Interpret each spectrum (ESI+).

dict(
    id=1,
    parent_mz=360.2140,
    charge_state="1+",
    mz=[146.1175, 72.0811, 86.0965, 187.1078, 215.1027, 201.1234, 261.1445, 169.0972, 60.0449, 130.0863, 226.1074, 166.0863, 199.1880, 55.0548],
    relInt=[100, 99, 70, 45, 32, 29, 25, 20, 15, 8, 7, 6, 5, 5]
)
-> C16H30N3O6+; most likely C16H29N3O6 as [M+H]+. No structure assigned. Confidence 0.97. Elutes at 177 s.
Peaks:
55.0548 C4H7+
60.0449 C2H6NO+
72.0811 C4H10N+
86.0965 C5H12N+
130.0863 C6H12NO2+
146.1175 C7H16NO2+
166.0863 C9H12NO2+
169.0972 C8H13N2O2+
187.1078 C8H15N2O3+
201.1234 C9H17N2O3+
215.1027 C9H15N2O4+
226.1074 C11H16NO4+
261.1445 C11H21N2O5+ loss of C5H9NO

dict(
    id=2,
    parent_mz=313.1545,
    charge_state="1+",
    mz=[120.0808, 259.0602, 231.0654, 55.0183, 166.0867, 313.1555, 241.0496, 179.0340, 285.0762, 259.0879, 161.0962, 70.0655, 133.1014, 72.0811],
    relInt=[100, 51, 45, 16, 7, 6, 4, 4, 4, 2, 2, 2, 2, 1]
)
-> [M+H]+ of C18H20N2O3: Phe-Phe, NC(Cc1ccccc1)C(=O)NC(Cc1ccccc1)C(=O)O, or an isomer much like it. Class: Carboxylic acids and derivatives. Confidence 0.92. Elutes at 178 s.
Peaks:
55.0183 C3H3O+
120.0808 C8H10N+
166.0867 C9H12NO2+
313.1555 C18H21N2O3+ precursor
Possible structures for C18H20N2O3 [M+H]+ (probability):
Phe-Phe, NC(Cc1ccccc1)C(=O)NC(Cc1ccccc1)C(=O)O 0.92
not listed 0.08

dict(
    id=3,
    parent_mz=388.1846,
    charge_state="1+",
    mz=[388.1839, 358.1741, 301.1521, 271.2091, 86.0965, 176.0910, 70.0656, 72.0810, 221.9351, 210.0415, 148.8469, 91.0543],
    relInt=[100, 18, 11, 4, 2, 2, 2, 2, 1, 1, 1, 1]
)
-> C18H27N3NaO5+; most likely C18H27N3O5 as [M+Na]+. No structure assigned. Confidence 0.96. Elutes at 186 s.
Peaks:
70.0656 C4H8N+
72.0810 C4H10N+
86.0965 C5H12N+
91.0543 C7H7+
176.0910 C7H14NO4+
301.1521 C15H22N2NaO3+ loss of C3H5NO2
358.1741 C17H25N3NaO4+ loss of CH2O
388.1839 C18H27N3NaO5+ precursor

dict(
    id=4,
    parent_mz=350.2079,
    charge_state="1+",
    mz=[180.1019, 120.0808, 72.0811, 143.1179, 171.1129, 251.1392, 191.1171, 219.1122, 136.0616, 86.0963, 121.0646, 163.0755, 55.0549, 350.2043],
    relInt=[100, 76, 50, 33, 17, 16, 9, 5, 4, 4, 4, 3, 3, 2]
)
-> C18H28N3O4+; most likely C18H27N3O4 as [M+H]+. No structure assigned. Confidence 0.99. Elutes at 187 s.
Peaks:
72.0811 C4H10N+
120.0808 C8H10N+
143.1179 C7H15N2O+
171.1129 C8H15N2O2+
180.1019 C10H14NO2+
191.1171 C11H15N2O+
219.1122 C12H15N2O2+
251.1392 C13H19N2O3+ loss of C5H9NO
350.2043 C18H28N3O4+ precursor

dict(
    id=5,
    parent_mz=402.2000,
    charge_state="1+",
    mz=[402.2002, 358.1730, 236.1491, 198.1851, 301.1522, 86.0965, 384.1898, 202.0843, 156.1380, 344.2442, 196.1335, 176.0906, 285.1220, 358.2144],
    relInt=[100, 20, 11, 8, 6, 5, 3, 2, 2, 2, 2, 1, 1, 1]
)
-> C19H29N3NaO5+; most likely C19H29N3O5 as [M+Na]+. No structure assigned. Confidence 0.97. Elutes at 189 s.
Peaks:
86.0965 C5H12N+
156.1380 C9H18NO+
196.1335 C11H18NO2+
198.1851 C12H24NO+
202.0843 C10H13NNaO2+
236.1491 C10H22NO5+
301.1522 C15H22N2NaO3+
358.1730 C17H25N3NaO4+ loss of C2H4O
384.1898 C19H27N3NaO4+ loss of H2O
402.2002 C19H29N3NaO5+ precursor
Possible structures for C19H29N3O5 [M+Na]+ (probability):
COC(=O)C(Cc1ccccc1)NC(=O)C(NC(=O)C(N)C(C)O)C(C)C (in silico) 0.17
not listed 0.83

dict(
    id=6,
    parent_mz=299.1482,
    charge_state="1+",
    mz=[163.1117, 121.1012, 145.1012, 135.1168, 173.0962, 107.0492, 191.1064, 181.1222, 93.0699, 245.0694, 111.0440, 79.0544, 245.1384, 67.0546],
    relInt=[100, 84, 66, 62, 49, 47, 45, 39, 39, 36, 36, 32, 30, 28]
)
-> The ion is C15H23O6+. Confidence 0.99. Elutes at 189 s.
Peaks:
67.0546 C5H7+
79.0544 C6H7+
93.0699 C7H9+
107.0492 C7H7O+
111.0440 C6H7O2+
145.1012 C11H13+
163.1117 C11H15O+
173.0962 C12H13O+
181.1222 C11H17O2+
191.1064 C12H15O2+
245.1384 C12H21O5+ loss of C3H2O

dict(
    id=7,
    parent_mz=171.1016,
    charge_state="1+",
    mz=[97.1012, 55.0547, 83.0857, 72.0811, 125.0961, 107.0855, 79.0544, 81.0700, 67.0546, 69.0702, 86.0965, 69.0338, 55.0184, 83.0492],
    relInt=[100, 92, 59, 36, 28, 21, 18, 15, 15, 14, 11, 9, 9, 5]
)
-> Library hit: Azelaic acid; C9H16O4; [M+H-H2O]+; O=C(O)CCCCCCCC(=O)O. Lipid shorthand: FA 9:1;O2. Elutes at 196 s.
Peaks:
55.0184 C3H3O+
55.0547 C4H7+
67.0546 C5H7+
69.0338 C4H5O+
69.0702 C5H9+
79.0544 C6H7+ loss of C3H8O3
81.0700 C6H9+ loss of C3H6O3
83.0492 C5H7O+ loss of C4H8O2
83.0857 C6H11+ loss of C3H4O3
97.1012 C7H13+ loss of C2H2O3
107.0855 C8H11+ loss of CH2O2 + H2O
125.0961 C8H13O+ loss of CH2O2

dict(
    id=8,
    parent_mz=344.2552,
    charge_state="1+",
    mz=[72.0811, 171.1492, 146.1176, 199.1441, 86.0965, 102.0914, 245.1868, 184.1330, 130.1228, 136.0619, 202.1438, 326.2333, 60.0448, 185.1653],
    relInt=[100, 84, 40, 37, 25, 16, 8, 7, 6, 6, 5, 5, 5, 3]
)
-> C17H34N3O4+; most likely C17H33N3O4 as [M+H]+. No structure assigned. Class: Polypeptides. Confidence 0.97. Elutes at 197 s.
Peaks:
60.0448 C2H6NO+
72.0811 C4H10N+
86.0965 C5H12N+
102.0914 C5H12NO+
130.1228 C7H16NO+
146.1176 C7H16NO2+
171.1492 C9H19N2O+
184.1330 C10H18NO2+
199.1441 C10H19N2O2+
202.1438 C10H20NO3+
245.1868 C12H25N2O3+ loss of C5H9NO
Possible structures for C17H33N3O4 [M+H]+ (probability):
CCC(C)C(NC(=O)C(NC(=O)C(N)C(C)C)C(C)C)C(=O)OC (in silico) 0.10
not listed 0.90

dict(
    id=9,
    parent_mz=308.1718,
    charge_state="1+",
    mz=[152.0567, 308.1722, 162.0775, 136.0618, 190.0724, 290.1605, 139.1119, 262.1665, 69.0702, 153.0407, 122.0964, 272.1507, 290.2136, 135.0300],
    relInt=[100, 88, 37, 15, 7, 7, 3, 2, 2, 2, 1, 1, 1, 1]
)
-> C14H22N5O3+; most likely C14H21N5O3 as [M+H]+. No structure assigned. Confidence 0.86. Elutes at 199 s.
Peaks:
136.0618 C5H6N5+
152.0567 C5H6N5O+
162.0775 C7H8N5+
190.0724 C8H8N5O+
290.1605 C14H20N5O2+ loss of H2O
308.1722 C14H22N5O3+ precursor
Possible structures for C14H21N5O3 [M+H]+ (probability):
1,N2-Trans-4-hydroxy-2-nonenal-guanine, CCCCCC(O)C1CC(O)n2c(nc3nc[nH]c3c2=O)N1 0.17
O=C(CCCCCCCCO)Nc1nc2[nH]cnc2c(=O)[nH]1 (in silico) 0.05
not listed 0.78

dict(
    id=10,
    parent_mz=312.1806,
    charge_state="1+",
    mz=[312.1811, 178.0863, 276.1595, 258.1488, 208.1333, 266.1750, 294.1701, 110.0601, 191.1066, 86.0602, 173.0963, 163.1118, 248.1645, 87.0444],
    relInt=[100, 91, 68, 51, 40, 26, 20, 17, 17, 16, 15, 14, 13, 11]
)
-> The ion is C16H26NO5+. Confidence 0.99. Elutes at 199 s.
Peaks:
86.0602 C4H8NO+
87.0444 C4H7O2+
110.0601 C6H8NO+
163.1118 C11H15O+
178.0863 C10H12NO2+
191.1066 C12H15O2+
208.1333 C12H18NO2+
248.1645 C15H22NO2+ loss of CH2O2 + H2O
258.1488 C16H20NO2+ loss of 3 H2O
266.1750 C15H24NO3+ loss of CH2O2
276.1595 C16H22NO3+ loss of 2 H2O
294.1701 C16H24NO4+ loss of H2O
312.1811 C16H26NO5+ precursor

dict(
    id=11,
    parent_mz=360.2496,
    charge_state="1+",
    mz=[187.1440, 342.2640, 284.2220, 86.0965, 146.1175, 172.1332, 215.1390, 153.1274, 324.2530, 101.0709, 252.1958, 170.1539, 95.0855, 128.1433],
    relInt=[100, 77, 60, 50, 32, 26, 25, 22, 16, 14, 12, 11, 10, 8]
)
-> C17H34N3O5+; most likely C17H33N3O5 as [M+H]+. No structure assigned. Class: Polypeptides. Confidence 0.97. Elutes at 200 s.
Peaks:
86.0965 C5H12N+
95.0855 C7H11+
101.0709 C4H9N2O+
128.1433 C8H18N+
146.1175 C7H16NO2+
153.1274 C10H17O+
170.1539 C10H20NO+
172.1332 C9H18NO2+
187.1440 C9H19N2O2+
215.1390 C10H19N2O3+
252.1958 C15H26NO2+
284.2220 C16H30NO3+ loss of CH4N2O2

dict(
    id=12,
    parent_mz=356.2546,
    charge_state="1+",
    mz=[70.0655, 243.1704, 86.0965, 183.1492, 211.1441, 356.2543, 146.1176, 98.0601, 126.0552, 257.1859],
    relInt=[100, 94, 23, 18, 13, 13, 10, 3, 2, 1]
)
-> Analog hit: diprotin A | CCC(C)C(N)C(=O)N1CCCC1C(=O)NC(C(=O)O)C(C)CC | [M+H]+ | delta +14.0157 | +CH2. So [M+H]+ of C18H33N3O4. Likely change: one more CH2 (methylated form or homolog). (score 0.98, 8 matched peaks). Elutes at 201 s.
Peaks:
70.0655 C4H8N+
86.0965 C5H12N+
98.0601 C5H8NO+
126.0552 C6H8NO2+
146.1176 C7H16NO2+
183.1492 C10H19N2O+
211.1441 C11H19N2O2+
243.1704 C12H23N2O3+
356.2543 C18H34N3O4+ precursor

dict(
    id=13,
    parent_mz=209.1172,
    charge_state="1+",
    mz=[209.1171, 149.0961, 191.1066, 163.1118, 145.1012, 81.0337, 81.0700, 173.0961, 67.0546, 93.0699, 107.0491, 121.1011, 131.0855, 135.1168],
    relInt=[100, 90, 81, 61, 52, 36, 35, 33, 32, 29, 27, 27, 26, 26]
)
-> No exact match. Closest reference: FA 18:2;O3 ([M+H-2H2O]+ 293.2111), shifted by -84.0939 (-C6H12). That gives C12H17O3+. Treat the relationship as a lead only. Elutes at 202 s.
Peaks:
67.0546 C5H7+
81.0700 C6H9+
93.0699 C7H9+
107.0491 C7H7O+
131.0855 C10H11+ loss of C2H6O3
145.1012 C11H13+ loss of CH2O2 + H2O
149.0961 C10H13O+ loss of C2H4O2
163.1118 C11H15O+ loss of CH2O2
173.0961 C12H13O+ loss of 2 H2O
191.1066 C12H15O2+ loss of H2O
209.1171 C12H17O3+ precursor

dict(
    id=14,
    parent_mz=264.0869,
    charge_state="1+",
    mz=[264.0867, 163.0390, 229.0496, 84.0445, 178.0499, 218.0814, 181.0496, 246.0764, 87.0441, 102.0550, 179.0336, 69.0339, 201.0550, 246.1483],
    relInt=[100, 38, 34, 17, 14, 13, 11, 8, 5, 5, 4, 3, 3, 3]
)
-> The ion is C13H14NO5+. Confidence 0.99. Elutes at 204 s.
Peaks:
69.0339 C4H5O+
84.0445 C4H6NO+
87.0441 C4H7O2+
102.0550 C4H8NO2+
163.0390 C9H7O3+
178.0499 C9H8NO3+ loss of C4H6O2
179.0336 C9H7O4+ loss of C4H7NO
181.0496 C9H9O4+ loss of C4H5NO
201.0550 C12H9O3+ loss of CH5NO2
218.0814 C12H12NO3+ loss of CH2O2
229.0496 C13H9O4+ loss of H2O + NH3
246.0764 C13H12NO4+ loss of H2O
264.0867 C13H14NO5+ precursor

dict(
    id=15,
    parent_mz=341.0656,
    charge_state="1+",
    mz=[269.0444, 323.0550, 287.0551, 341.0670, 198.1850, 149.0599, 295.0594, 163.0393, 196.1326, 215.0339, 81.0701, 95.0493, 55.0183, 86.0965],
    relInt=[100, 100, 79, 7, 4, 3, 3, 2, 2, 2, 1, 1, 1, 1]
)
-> The ion is C18H13O7+. Confidence 1.00. Elutes at 206 s.
Peaks:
269.0444 C15H9O5+ loss of C3H4O2
287.0551 C15H11O6+ loss of C3H2O
323.0550 C18H11O6+ loss of H2O
341.0670 C18H13O7+ precursor

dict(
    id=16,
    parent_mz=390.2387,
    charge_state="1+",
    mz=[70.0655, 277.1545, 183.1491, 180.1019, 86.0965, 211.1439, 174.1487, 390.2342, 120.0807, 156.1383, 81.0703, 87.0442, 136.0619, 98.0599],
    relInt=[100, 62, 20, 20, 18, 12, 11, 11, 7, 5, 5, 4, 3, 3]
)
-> C21H32N3O4+; most likely C21H31N3O4 as [M+H]+. No structure assigned. Confidence 0.99. Elutes at 212 s.
Peaks:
70.0655 C4H8N+
81.0703 C6H9+
86.0965 C5H12N+
120.0807 C8H10N+
156.1383 C9H18NO+
174.1487 C9H20NO2+
180.1019 C10H14NO2+
183.1491 C10H19N2O+
211.1439 C11H19N2O2+
277.1545 C15H21N2O3+
390.2342 C21H32N3O4+ precursor
Possible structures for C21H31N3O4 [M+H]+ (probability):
COC(=O)C(Cc1ccccc1)NC(=O)C1CCCN1C(=O)C(N)CC(C)C (in silico) 0.20
not listed 0.80

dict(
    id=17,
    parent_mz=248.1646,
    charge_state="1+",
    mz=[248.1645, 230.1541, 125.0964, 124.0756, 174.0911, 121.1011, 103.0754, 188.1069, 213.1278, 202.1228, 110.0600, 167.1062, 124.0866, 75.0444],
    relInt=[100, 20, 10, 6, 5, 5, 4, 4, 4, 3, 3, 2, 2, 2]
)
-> C15H22NO2+; most likely C15H21NO2 as [M+H]+. No structure assigned. Confidence 0.81. Elutes at 212 s.
Peaks:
75.0444 C3H7O2+
103.0754 C5H11O2+
110.0600 C6H8NO+
124.0756 C7H10NO+
125.0964 C8H13O+
167.1062 C10H15O2+ loss of C5H7N
174.0911 C11H12NO+ loss of C4H10O
188.1069 C12H14NO+ loss of C3H8O
202.1228 C13H16NO+ loss of C2H6O
213.1278 C15H17O+ loss of H2O + NH3
230.1541 C15H20NO+ loss of H2O
248.1645 C15H22NO2+ precursor

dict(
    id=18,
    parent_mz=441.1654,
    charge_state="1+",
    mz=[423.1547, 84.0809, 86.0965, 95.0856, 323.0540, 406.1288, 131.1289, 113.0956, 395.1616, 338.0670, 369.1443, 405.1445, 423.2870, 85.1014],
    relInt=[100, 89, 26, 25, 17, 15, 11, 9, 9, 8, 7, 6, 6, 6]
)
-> C23H25N2O7+; most likely C23H24N2O7 as [M+H]+. No structure assigned. Confidence 0.77. Elutes at 214 s.
Peaks:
84.0809 C5H10N+
85.1014 C6H13+
86.0965 C5H12N+
95.0856 C7H11+
113.0956 C7H13O+
323.0540 C18H11O6+
369.1443 C20H21N2O5+ loss of C3H4O2
405.1445 C23H21N2O5+ loss of 2 H2O
406.1288 C23H20NO6+ loss of H2O + NH3
423.1547 C23H23N2O6+ loss of H2O

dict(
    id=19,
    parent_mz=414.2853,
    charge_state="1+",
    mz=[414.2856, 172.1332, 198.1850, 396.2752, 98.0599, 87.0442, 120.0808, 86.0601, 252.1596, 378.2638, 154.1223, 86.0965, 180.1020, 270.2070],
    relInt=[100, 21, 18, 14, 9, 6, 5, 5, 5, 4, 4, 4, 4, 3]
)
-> Tentative composition C22H40NO6+. Confidence 0.79. Elutes at 215 s.
Peaks:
86.0601 C4H8NO+
86.0965 C5H12N+
87.0442 C4H7O2+
98.0599 C5H8NO+
120.0808 C8H10N+
154.1223 C9H16NO+
172.1332 C9H18NO2+
180.1020 C10H14NO2+
198.1850 C12H24NO+
252.1596 C14H22NO3+
270.2070 C15H28NO3+
378.2638 C22H36NO4+ loss of 2 H2O
396.2752 C22H38NO5+ loss of H2O
414.2856 C22H40NO6+ precursor

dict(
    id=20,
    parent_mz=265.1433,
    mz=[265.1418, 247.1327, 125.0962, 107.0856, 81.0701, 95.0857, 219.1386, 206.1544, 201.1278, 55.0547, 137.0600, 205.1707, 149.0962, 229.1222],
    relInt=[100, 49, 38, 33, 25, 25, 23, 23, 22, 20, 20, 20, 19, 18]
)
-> Not annotated. Elutes at 216 s.

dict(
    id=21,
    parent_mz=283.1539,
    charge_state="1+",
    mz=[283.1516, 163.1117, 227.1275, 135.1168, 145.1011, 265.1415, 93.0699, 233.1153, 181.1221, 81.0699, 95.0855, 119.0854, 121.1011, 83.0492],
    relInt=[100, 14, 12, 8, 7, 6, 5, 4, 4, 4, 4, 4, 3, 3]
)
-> No annotation. Elutes at 217 s.

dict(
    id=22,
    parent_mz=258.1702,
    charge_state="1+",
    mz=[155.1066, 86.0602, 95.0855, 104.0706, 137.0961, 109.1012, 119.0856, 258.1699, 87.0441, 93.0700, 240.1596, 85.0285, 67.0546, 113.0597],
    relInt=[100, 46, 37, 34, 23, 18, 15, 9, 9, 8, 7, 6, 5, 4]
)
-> C13H24NO4+; most likely C13H23NO4 as [M+H]+. No structure assigned. Confidence 0.88. Elutes at 219 s.
Peaks:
67.0546 C5H7+
85.0285 C4H5O2+
86.0602 C4H8NO+
87.0441 C4H7O2+
93.0700 C7H9+
95.0855 C7H11+
104.0706 C4H10NO2+
109.1012 C8H13+
119.0856 C9H11+
137.0961 C9H13O+
155.1066 C9H15O2+
240.1596 C13H22NO3+ loss of H2O
258.1699 C13H24NO4+ precursor

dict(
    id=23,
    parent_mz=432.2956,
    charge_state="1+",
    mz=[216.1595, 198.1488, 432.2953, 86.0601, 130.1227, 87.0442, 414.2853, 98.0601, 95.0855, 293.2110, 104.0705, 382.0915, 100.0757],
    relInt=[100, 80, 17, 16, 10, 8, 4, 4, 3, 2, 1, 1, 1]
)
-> Tentative composition C22H42NO7+. Confidence 0.90. Elutes at 220 s.
Peaks:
86.0601 C4H8NO+
87.0442 C4H7O2+
98.0601 C5H8NO+
130.1227 C7H16NO+
198.1488 C11H20NO2+
216.1595 C11H22NO3+
414.2853 C22H40NO6+ loss of H2O
432.2953 C22H42NO7+ precursor

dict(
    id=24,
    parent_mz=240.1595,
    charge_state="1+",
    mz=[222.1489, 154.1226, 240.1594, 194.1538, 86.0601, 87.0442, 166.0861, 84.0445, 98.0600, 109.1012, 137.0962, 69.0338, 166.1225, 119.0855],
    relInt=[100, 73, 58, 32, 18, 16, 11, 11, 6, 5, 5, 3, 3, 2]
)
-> C13H22NO3+; most likely C13H21NO3 as [M+H]+. No structure assigned. Confidence 0.79. Elutes at 220 s.
Peaks:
84.0445 C4H6NO+
86.0601 C4H8NO+
87.0442 C4H7O2+
98.0600 C5H8NO+
109.1012 C8H13+
137.0962 C9H13O+
154.1226 C9H16NO+ loss of C4H6O2
166.0861 C9H12NO2+ loss of C4H10O
194.1538 C12H20NO+ loss of CH2O2
222.1489 C13H20NO2+ loss of H2O
240.1594 C13H22NO3+ precursor

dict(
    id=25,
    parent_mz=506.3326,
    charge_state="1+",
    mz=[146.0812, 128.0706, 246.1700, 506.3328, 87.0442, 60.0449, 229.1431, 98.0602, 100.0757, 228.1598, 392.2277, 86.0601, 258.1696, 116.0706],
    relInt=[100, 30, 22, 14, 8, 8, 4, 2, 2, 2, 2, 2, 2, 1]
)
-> Tentative composition C25H48NO9+. Confidence 0.66. Elutes at 224 s.
Peaks:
60.0449 C2H6NO+
87.0442 C4H7O2+
128.0706 C6H10NO2+
146.0812 C6H12NO3+
246.1700 C12H24NO4+
506.3328 C25H48NO9+ precursor

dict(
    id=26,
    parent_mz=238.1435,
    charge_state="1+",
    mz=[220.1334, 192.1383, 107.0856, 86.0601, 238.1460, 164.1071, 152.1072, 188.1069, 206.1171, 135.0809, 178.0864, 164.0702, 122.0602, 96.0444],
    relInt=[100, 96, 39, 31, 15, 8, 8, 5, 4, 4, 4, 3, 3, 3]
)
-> C13H20NO3+; most likely C13H19NO3 as [M+H]+. No structure assigned. Confidence 0.96. Elutes at 224 s.
Peaks:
86.0601 C4H8NO+
107.0856 C8H11+
135.0809 C9H11O+
152.1072 C9H14NO+ loss of C4H6O2
164.1071 C10H14NO+ loss of C3H6O2
188.1069 C12H14NO+ loss of CH6O2
192.1383 C12H18NO+ loss of CH2O2
206.1171 C12H16NO2+ loss of CH4O
220.1334 C13H18NO2+ loss of H2O
238.1460 C13H20NO3+ precursor

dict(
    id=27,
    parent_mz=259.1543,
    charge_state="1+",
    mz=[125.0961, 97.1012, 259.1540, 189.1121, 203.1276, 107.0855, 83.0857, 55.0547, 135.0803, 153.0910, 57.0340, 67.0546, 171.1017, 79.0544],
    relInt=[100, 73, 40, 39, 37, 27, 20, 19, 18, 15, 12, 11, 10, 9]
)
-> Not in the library, but it fragments like Diethyl 2-methyl-3-oxosuccinate (CCOC(=O)C(=O)C(C)C(=O)OCC) offset by +56.0626 = +C4H8. Ion C13H23O5+, neutral C13H22O5. The link is tentative. Elutes at 225 s.
Peaks:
55.0547 C4H7+
57.0340 C3H5O+
67.0546 C5H7+
79.0544 C6H7+
83.0857 C6H11+
97.1012 C7H13+
107.0855 C8H11+
125.0961 C8H13O+
135.0803 C9H11O+
153.0910 C9H13O2+
203.1276 C10H19O4+ loss of C3H4O
259.1540 C13H23O5+ precursor

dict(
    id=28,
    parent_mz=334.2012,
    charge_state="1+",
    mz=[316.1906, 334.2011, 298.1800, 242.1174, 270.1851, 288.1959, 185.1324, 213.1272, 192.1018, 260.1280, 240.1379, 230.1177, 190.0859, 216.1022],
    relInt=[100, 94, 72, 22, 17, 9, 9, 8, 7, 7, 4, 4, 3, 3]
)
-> C19H28NO4+; most likely C19H27NO4 as [M+H]+. No structure assigned. Confidence 0.82. Elutes at 229 s.
Peaks:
185.1324 C14H17+
192.1018 C11H14NO2+
213.1272 C15H17O+
240.1379 C16H18NO+ loss of C3H10O3
260.1280 C15H18NO3+ loss of C4H10O
270.1851 C18H24NO+ loss of CH2O2 + H2O
288.1959 C18H26NO2+ loss of CH2O2
298.1800 C19H24NO2+ loss of 2 H2O
316.1906 C19H26NO3+ loss of H2O
334.2011 C19H28NO4+ precursor

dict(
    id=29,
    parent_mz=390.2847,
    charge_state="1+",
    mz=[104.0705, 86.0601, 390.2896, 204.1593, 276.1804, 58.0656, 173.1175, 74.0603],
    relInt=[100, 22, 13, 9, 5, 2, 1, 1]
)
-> Tentative composition C20H40NO6+. Another ion of the same compound would help confirm this. Confidence 0.88. Elutes at 231 s.
Peaks:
86.0601 C4H8NO+
104.0705 C4H10NO2+
204.1593 C10H22NO3+
276.1804 C13H26NO5+
390.2896 C20H40NO6+ precursor

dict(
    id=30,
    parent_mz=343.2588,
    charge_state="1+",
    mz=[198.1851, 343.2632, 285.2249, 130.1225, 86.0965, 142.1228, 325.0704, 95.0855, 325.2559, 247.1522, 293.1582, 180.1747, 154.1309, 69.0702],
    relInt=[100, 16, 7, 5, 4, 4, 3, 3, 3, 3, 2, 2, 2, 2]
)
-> The ion is C18H35N2O4+. Another ion of the same compound would help confirm this. Confidence 0.96. Elutes at 232 s.
Peaks:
86.0965 C5H12N+
130.1225 C7H16NO+
198.1851 C12H24NO+

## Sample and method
Source given for the study: environmental samples
MS platform: Q Exactive
This injection: method: C18 reversed-phase, positive mode, Q Exactive DDA
Project: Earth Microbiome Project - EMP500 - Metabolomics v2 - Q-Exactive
